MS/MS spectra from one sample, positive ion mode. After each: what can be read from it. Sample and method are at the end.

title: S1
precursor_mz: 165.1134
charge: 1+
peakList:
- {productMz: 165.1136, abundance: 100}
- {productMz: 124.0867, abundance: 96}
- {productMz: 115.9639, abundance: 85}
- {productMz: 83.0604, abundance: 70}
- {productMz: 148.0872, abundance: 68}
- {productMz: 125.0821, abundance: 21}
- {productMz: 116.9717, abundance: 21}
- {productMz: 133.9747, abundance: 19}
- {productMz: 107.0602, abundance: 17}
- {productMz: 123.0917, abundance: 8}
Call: Ion formula C8H13N4+; adduct and structure open. Confidence 1.00. Eluted at 678 s.
Annotated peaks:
83.0604 C4H7N2+ (C4H6N2 lost)
107.0602 C6H7N2+ (C2H6N2 lost)
123.0917 C7H11N2+ (CH2N2 lost)
124.0867 C6H10N3+ (C2H3N lost)
125.0821 C5H9N4+ (C3H4 lost)
148.0872 C8H10N3+ (NH3 lost)
165.1136 C8H13N4+ precursor

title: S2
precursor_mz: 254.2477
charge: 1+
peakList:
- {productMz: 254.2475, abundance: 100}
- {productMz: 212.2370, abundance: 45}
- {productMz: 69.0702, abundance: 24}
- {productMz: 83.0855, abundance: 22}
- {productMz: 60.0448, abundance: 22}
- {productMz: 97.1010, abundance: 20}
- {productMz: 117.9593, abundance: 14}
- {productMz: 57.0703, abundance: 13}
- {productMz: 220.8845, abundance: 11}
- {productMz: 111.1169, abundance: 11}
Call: Ion formula C16H32NO+; adduct and structure open. Confidence 1.00. Eluted at 709 s.
Candidates, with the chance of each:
19% N-[(Z)-tetradec-9-enyl]acetamide, CCCCC=CCCCCCCCCNC(C)=O as [M+H]+
4% N-(3-hydroxytetradecan-2-yl)acetamide, CCCCCCCCCCCC(O)C(C)NC(C)=O as [M+H-H2O]+
77% other
Annotated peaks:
57.0703 C4H9+ (C12H23NO lost)
60.0448 C2H6NO+ (C14H26 lost)
69.0702 C5H9+ (C11H23NO lost)
83.0855 C6H11+ (C10H21NO lost)
97.1010 C7H13+ (C9H19NO lost)
111.1169 C8H15+ (C8H17NO lost)
212.2370 C14H30N+ (C2H2O lost)
254.2475 C16H32NO+ precursor

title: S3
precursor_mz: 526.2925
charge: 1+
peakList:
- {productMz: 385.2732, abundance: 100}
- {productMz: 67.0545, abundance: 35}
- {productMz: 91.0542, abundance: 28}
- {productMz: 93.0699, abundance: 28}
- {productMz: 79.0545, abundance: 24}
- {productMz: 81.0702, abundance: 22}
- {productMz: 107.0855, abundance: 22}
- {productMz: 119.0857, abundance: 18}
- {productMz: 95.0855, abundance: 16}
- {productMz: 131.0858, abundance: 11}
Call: lysophosphatidylethanolamine; LPE 22:6; C27H44NO7P; [M+H]+. Eluted at 709 s.
Annotated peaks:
67.0545 C5H7+
79.0545 C6H7+
81.0702 C6H9+
91.0542 C7H7+
93.0699 C7H9+
95.0855 C7H11+
107.0855 C8H11+
119.0857 C9H11+
131.0858 C10H11+
385.2732 C25H37O3+ (C2H8NO4P lost)

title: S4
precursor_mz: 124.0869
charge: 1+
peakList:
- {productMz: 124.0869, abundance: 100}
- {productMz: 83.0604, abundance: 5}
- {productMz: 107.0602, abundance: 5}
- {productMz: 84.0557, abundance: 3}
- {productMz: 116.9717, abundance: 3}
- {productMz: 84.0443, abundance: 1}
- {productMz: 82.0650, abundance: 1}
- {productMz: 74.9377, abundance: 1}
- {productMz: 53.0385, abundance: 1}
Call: Ion formula C6H10N3+; adduct and structure open. Class: Diazines. Confidence 1.00. Eluted at 613 s.
Annotated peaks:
53.0385 C4H5+ (C2H5N3 lost)
82.0650 C5H8N+ (CH2N2 lost)
83.0604 C4H7N2+ (C2H3N lost)
84.0557 C3H6N3+ (C3H4 lost)
107.0602 C6H7N2+ (NH3 lost)
124.0869 C6H10N3+ precursor

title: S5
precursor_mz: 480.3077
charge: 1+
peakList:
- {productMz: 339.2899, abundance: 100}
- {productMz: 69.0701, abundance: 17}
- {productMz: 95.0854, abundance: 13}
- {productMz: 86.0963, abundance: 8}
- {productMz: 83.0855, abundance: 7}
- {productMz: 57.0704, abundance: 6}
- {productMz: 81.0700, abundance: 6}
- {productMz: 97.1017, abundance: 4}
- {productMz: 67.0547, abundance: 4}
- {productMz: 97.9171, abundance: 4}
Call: LPE 18:1, C23H46NO7P, [M+H]+; lysophosphatidylethanolamine by its class-specific fragments. Eluted at 711 s.
Annotated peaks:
57.0704 C4H9+
67.0547 C5H7+
69.0701 C5H9+
81.0700 C6H9+
83.0855 C6H11+
95.0854 C7H11+
97.1017 C7H13+
339.2899 C21H39O3+ (C2H8NO4P lost)

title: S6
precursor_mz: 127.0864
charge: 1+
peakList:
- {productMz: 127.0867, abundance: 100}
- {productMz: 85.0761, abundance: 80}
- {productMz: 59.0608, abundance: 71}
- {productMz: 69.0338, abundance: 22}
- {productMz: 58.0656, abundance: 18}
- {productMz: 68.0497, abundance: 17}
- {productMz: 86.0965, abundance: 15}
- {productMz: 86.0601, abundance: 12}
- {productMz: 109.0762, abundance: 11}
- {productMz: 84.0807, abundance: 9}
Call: Ion formula C6H11N2O+; adduct and structure open. Confidence 1.00. Eluted at 707 s.
Annotated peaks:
58.0656 C3H8N+ (C3H3NO lost)
59.0608 C2H7N2+ (C4H4O lost)
68.0497 C4H6N+ (C2H5NO lost)
69.0338 C4H5O+ (C2H6N2 lost)
84.0807 C5H10N+ (HNCO lost)
85.0761 C4H9N2+ (C2H2O lost)
86.0601 C4H8NO+ (C2H3N lost)
109.0762 C6H9N2+ (H2O lost)
127.0867 C6H11N2O+ precursor

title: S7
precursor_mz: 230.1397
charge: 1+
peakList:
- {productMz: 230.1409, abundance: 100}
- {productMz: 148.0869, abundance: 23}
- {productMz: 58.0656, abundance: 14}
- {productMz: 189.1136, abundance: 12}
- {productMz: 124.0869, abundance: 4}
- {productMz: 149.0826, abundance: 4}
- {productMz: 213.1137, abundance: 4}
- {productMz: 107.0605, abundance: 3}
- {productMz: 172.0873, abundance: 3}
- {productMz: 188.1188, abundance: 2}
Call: Ion formula C12H16N5+; adduct and structure open. Class: Diazines. Confidence 1.00. Eluted at 708 s.
Annotated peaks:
58.0656 C3H8N+ (C9H8N4 lost)
107.0605 C6H7N2+ (C6H9N3 lost)
124.0869 C6H10N3+ (C6H6N2 lost)
148.0869 C8H10N3+ (C4H6N2 lost)
149.0826 C7H9N4+ (C5H7N lost)
172.0873 C10H10N3+ (C2H6N2 lost)
188.1188 C11H14N3+ (CH2N2 lost)
189.1136 C10H13N4+ (C2H3N lost)
213.1137 C12H13N4+ (NH3 lost)
230.1409 C12H16N5+ precursor

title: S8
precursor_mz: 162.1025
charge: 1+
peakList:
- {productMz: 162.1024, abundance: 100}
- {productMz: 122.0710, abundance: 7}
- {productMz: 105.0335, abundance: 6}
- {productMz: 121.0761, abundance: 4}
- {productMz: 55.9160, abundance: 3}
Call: Ion formula C9H12N3+; adduct and structure open. Confidence 0.98. Eluted at 700 s.
Annotated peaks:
121.0761 C7H9N2+ (C2H3N lost)
122.0710 C6H8N3+ (C3H4 lost)
162.1024 C9H12N3+ precursor

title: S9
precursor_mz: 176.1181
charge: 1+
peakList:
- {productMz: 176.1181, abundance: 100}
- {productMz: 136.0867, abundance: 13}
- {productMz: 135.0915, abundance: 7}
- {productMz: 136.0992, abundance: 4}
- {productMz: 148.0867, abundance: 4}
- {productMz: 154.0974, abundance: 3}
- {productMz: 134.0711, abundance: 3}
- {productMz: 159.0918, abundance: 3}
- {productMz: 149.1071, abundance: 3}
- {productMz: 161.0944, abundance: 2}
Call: Ion formula C10H14N3+; adduct and structure open. Confidence 0.99. Eluted at 705 s.
Annotated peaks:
134.0711 C7H8N3+ (C3H6 lost)
135.0915 C8H11N2+ (C2H3N lost)
136.0867 C7H10N3+ (C3H4 lost)
136.0992 C8H12N2+•
148.0867 C8H10N3+ (C2H4 lost)
149.1071 C9H13N2+ (HCN lost)
159.0918 C10H11N2+ (NH3 lost)
161.0944 C9H11N3+•
176.1181 C10H14N3+ precursor

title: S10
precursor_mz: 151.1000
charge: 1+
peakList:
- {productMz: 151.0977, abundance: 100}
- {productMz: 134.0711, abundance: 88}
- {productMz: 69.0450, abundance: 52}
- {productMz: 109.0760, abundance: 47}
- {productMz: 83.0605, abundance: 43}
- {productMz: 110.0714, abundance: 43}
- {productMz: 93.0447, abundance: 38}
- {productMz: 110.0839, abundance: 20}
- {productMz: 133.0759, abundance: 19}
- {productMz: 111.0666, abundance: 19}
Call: Ion formula C7H11N4+; adduct and structure open. Confidence 0.92. Eluted at 709 s.
Annotated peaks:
69.0450 C3H5N2+ (C4H6N2 lost)
83.0605 C4H7N2+ (C3H4N2 lost)
93.0447 C5H5N2+ (C2H6N2 lost)
109.0760 C6H9N2+ (CH2N2 lost)
110.0714 C5H8N3+ (C2H3N lost)
111.0666 C4H7N4+ (C3H4 lost)
134.0711 C7H8N3+ (NH3 lost)
151.0977 C7H11N4+ precursor

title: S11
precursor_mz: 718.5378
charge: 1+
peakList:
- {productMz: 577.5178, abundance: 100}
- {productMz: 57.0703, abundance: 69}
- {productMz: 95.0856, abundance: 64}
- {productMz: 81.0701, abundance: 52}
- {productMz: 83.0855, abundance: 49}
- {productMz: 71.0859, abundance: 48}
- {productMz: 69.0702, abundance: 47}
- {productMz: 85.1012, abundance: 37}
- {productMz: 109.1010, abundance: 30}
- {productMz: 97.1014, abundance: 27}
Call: Level 3: PE 34:1 | C39H76NO8P | [M+H]+. Sum composition; the individual chains are not resolved. Eluted at 703 s.
Annotated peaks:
57.0703 C4H9+
69.0702 C5H9+
71.0859 C5H11+
81.0701 C6H9+
83.0855 C6H11+
85.1012 C6H13+
95.0856 C7H11+
97.1014 C7H13+
109.1010 C8H13+
577.5178 C37H69O4+ (C2H8NO4P lost)

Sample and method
Source: Mus musculus
Mass spectrometer: Q Exactive
Study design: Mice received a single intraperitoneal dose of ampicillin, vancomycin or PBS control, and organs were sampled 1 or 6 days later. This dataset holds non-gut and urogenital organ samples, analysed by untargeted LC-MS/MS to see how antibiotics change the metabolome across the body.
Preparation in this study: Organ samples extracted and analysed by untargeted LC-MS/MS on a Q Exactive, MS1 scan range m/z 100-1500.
This injection: sex: female; material: trachea
Data set: ABX 3D Mouse Plates 22-28
